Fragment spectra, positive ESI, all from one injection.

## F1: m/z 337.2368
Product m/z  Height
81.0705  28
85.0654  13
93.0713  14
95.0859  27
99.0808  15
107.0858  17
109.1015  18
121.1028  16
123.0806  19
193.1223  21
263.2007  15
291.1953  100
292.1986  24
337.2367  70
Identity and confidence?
The ion is C20H33O4+. Eluted at 5.4 min.
Peak assignments: 81.0705: C6H9+; 85.0654: C5H9O+; 95.0859: C7H11+; 99.0808: C6H11O+; 107.0858: C8H11+; 109.1015: C8H13+; 123.0806: C8H11O+; 193.1223: C12H17O2+; 263.2007: C17H27O2+ (C3H6O2 lost); 291.1953: C18H27O3+ (C2H6O lost); 337.2367: C20H33O4+ precursor

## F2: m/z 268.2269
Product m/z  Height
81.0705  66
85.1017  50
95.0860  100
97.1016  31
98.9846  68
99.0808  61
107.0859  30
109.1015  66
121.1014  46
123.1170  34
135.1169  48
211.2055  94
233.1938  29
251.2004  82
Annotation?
Best ion formula, uncertain: C16H30NO2+. Eluted at 5.2 min.
Peak assignments: 81.0705: C6H9+; 85.1017: C6H13+; 95.0860: C7H11+; 97.1016: C7H13+; 99.0808: C6H11O+; 107.0859: C8H11+; 109.1015: C8H13+; 121.1014: C9H13+; 123.1170: C9H15+; 135.1169: C10H15+; 211.2055: C14H27O+ (C2H3NO lost); 251.2004: C16H27O2+ (NH3 lost)

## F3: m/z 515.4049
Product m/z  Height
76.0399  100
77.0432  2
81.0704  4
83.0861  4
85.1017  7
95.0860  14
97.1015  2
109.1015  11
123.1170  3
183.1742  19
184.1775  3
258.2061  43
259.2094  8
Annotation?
The ion is C28H55N2O6+. Eluted at 5.0 min.
Peak assignments: 76.0399: C2H6NO2+; 81.0704: C6H9+; 83.0861: C6H11+; 85.1017: C6H13+; 95.0860: C7H11+; 109.1015: C8H13+; 183.1742: C12H23O+; 258.2061: C14H28NO3+
Structure candidates for C14H27NO3 [2M+H]+, most likely first: N-Lauroylglycine, CCCCCCCCCCCC(=O)NCC(=O)O 30%; something else 70%

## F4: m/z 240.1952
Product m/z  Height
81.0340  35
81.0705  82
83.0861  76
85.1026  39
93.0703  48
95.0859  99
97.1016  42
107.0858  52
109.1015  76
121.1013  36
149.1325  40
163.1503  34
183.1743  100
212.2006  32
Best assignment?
The ion is C14H26NO2+. Eluted at 5.1 min.
Peak assignments: 81.0340: C5H5O+; 81.0705: C6H9+; 83.0861: C6H11+; 93.0703: C7H9+; 95.0859: C7H11+; 97.1016: C7H13+; 107.0858: C8H11+; 109.1015: C8H13+; 121.1013: C9H13+; 149.1325: C11H17+ (C3H9NO2 lost); 183.1743: C12H23O+ (C2H3NO lost); 212.2006: C13H26NO+ (CO lost)

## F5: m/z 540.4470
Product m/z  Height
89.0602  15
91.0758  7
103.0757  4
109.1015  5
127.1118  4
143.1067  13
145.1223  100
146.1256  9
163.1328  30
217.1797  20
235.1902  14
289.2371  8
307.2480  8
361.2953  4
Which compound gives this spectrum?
Ion C28H62NO8+, likely [M+NH4]+ of C28H58O8; structure open. Class: Organooxygen compounds. Eluted at 5.6 min.
Peak assignments: 91.0758: C4H11O2+; 103.0757: C5H11O2+; 109.1015: C8H13+; 127.1118: C8H15O+; 143.1067: C8H15O2+; 145.1223: C8H17O2+; 163.1328: C8H19O3+; 217.1797: C12H25O3+; 235.1902: C12H27O4+; 289.2371: C16H33O4+; 307.2480: C16H35O5+
Structure candidates for C28H58O8 [M+NH4]+, most likely first: Poly THF n7, OCCCCOCCCCOCCCCOCCCCOCCCCOCCCCOCCCCO 23%; something else 77%

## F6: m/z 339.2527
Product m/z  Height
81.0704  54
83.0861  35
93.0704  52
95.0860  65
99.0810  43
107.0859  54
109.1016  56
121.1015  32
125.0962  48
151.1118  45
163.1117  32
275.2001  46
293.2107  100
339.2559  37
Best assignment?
Ion C20H35O4+, likely [M+H]+ of C20H34O4; structure open. Eluted at 5.0 min.
Peak assignments: 81.0704: C6H9+; 83.0861: C6H11+; 93.0704: C7H9+; 95.0860: C7H11+; 99.0810: C6H11O+; 107.0859: C8H11+; 109.1016: C8H13+; 121.1015: C9H13+; 125.0962: C8H13O+; 151.1118: C10H15O+; 163.1117: C11H15O+; 275.2001: C18H27O2+ (C2H8O2 lost); 293.2107: C18H29O3+ (C2H6O lost); 339.2559: C20H35O4+ precursor

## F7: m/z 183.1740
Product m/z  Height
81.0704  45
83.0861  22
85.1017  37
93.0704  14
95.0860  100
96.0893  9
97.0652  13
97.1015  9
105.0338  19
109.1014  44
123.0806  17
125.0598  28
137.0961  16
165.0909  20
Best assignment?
Ion C12H23O+, likely [M+H]+ of C12H22O; structure open. Eluted at 5.1 min.
Peak assignments: 81.0704: C6H9+; 83.0861: C6H11+; 85.1017: C6H13+ (C6H10O lost); 93.0704: C7H9+ (C5H14O lost); 95.0860: C7H11+ (C5H12O lost); 97.0652: C6H9O+ (C6H14 lost); 97.1015: C7H13+ (C5H10O lost); 109.1014: C8H13+ (C4H10O lost)
Structure candidates for C12H22O [M+H]+, most likely first: Geosmin, CC1CCCC2(C)CCCCC12O 10%; Cyclododecanone, O=C1CCCCCCCCCCC1 5%; something else 85%

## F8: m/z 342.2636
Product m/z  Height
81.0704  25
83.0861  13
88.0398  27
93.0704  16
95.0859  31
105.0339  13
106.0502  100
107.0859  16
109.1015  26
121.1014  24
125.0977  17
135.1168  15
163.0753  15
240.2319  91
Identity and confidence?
[M+H]+ of FA 16:1 amide of serine, C19H35NO4; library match, given at the level the spectrum supports. Class: N-acyl amide. Eluted at 5.1 min.
Peak assignments: 81.0704: C6H9+; 83.0861: C6H11+; 88.0398: C3H6NO2+; 93.0704: C7H9+; 95.0859: C7H11+; 105.0339: C7H5O+; 106.0502: C3H8NO3+; 107.0859: C8H11+; 109.1015: C8H13+; 121.1014: C9H13+; 135.1168: C10H15+; 163.0753: C10H11O2+; 240.2319: C15H30NO+

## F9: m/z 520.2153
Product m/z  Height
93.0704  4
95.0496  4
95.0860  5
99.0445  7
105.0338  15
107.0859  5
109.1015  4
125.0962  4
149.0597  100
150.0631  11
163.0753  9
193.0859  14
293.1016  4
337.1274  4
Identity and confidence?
Ion C26H34NO10+, likely [M+NH4]+ of C26H30O10; structure open. Class: Benzene and substituted derivatives. Eluted at 5.1 min.
Peak assignments: 93.0704: C7H9+; 95.0496: C6H7O+; 95.0860: C7H11+; 99.0445: C5H7O2+; 105.0338: C7H5O+; 107.0859: C8H11+; 125.0962: C8H13O+; 149.0597: C9H9O2+; 163.0753: C10H11O2+; 193.0859: C11H13O3+
Structure candidates for C26H30O10 [M+NH4]+, most likely first: O=C(CCC(=O)OCCOCCOC(=O)c1ccccc1)OCCOCCOC(=O)c1ccccc1 (in silico) 23%; something else 77%

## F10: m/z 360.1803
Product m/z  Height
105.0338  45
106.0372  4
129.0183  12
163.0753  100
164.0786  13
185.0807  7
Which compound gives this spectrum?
The ion is C20H26NO5+. Class: Benzene and substituted derivatives. Eluted at 5.4 min.
Peak assignments: 105.0338: C7H5O+; 129.0183: C5H5O4+; 163.0753: C10H11O2+; 185.0807: C9H13O4+

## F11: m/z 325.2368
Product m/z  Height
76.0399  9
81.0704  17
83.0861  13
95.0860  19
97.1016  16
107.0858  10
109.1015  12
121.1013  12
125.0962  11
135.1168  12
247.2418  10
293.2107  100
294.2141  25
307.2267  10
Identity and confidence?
Ion C19H33O4+, likely [M+H]+ of C19H32O4; structure open. Class: Fatty Acyls. Eluted at 5.5 min.
Peak assignments: 81.0704: C6H9+; 83.0861: C6H11+; 95.0860: C7H11+; 97.1016: C7H13+; 107.0858: C8H11+; 109.1015: C8H13+; 121.1013: C9H13+; 125.0962: C8H13O+; 135.1168: C10H15+; 247.2418: C18H31+ (CH2O4 lost); 293.2107: C18H29O3+ (CH4O lost); 307.2267: C19H31O3+ (H2O lost)

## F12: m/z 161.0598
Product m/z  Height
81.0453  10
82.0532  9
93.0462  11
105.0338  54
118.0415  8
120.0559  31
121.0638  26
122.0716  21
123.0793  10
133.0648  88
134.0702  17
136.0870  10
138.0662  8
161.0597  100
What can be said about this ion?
The ion is C10H9O2+. Eluted at 5.7 min.
Peak assignments: 105.0338: C7H5O+ (C3H4O lost); 133.0648: C9H9O+ (CO lost); 161.0597: C10H9O2+ precursor

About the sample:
Listed for the study as a whole: Homo sapiens, environmental samples
Acquired on: Orbitrap (Q-Exactive)
Study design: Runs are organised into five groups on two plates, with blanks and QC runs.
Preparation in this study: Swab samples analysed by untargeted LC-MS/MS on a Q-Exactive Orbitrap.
Material: swab
